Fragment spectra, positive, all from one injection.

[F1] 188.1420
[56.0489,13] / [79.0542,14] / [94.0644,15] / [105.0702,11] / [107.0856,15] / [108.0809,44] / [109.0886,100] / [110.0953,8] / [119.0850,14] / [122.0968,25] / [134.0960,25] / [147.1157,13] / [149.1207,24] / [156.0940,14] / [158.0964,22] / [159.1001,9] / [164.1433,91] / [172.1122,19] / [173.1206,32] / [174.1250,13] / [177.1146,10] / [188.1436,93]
Best ion formula, uncertain: C13H18N+. (p = 0.80). Eluted at 635 s.
Fragment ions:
  188.1436: C13H18N+ (precursor)
  173.1206: C12H15N+•
  172.1122: C12H14N+ (CH4 lost)
  158.0964: C11H12N+ (C2H6 lost)
  156.0940: C12H12+•
  149.1207: C10H15N+•
  134.0960: C9H12N+ (C4H6 lost)
  122.0968: C8H12N+ (C5H6 lost)
  119.0850: C9H11+ (C4H7N lost)
  108.0809: C7H10N+ (C6H8 lost)
  107.0856: C8H11+ (C5H7N lost)
  105.0702: C8H9+ (C5H9N lost)
  94.0644: C6H8N+ (C7H10 lost)
  79.0542: C6H7+ (C7H11N lost)
  56.0489: C3H6N+ (C10H12 lost)

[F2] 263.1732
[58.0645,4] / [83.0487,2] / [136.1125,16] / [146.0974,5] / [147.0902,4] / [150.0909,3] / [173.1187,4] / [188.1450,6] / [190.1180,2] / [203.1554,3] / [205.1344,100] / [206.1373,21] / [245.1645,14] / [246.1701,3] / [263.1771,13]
Ion formula C15H23N2O2+; adduct and structure open. (p = 0.99). Eluted at 640 s.
Fragment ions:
  263.1771: C15H23N2O2+ (precursor)
  245.1645: C15H21N2O+ (H2O lost)
  205.1344: C12H17N2O+ (C3H6O lost)
  146.0974: C10H12N+ (C5H11NO2 lost)
  136.1125: C9H14N+ (C6H9NO2 lost)

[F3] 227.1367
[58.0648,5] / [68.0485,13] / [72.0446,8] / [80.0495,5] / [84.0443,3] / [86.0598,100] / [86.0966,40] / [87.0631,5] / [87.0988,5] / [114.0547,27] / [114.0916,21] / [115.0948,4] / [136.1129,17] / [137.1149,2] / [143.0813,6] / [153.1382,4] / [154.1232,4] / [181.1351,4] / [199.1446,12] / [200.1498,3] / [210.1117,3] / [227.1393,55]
[M+H]+, C11H18N2O3, CC(C)CC1NC(=O)C2CC(O)CN2C1=O, cyclo(L-Leu-L-4-Hyp) [level 2] No standard was run, so an isomer is possible. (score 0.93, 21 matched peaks). Eluted at 647 s.
Fragment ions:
  227.1393: C11H19N2O3+ (precursor)
  210.1117: C11H16NO3+ (NH3 lost)
  199.1446: C10H19N2O2+ (CO lost)
  154.1232: C9H16NO+ (C2H3NO2 lost)
  153.1382: C9H17N2+ (C2H2O3 lost)
  143.0813: C6H11N2O2+ (C5H8O lost)
  136.1129: C9H14N+ (C2H5NO3 lost)
  114.0916: C6H12NO+ (C5H7NO2 lost)
  114.0547: C5H8NO2+ (C6H11NO lost)
  86.0966: C5H12N+ (C6H7NO3 lost)
  86.0598: C4H8NO+ (C7H11NO2 lost)
  80.0495: C5H6N+ (C6H13NO3 lost)
  72.0446: C3H6NO+ (C8H13NO2 lost)
  68.0485: C4H6N+ (C7H13NO3 lost)
  58.0648: C3H8N+ (C8H11NO3 lost)

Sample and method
Species: Streptomyces sp.
Sample: material: mycelium; strain: CBMAI 2043
Dataset: Endophytic Streptomyces sp. CBMAI 2043
Keywords: Streptomyces, endophytic, Citrus
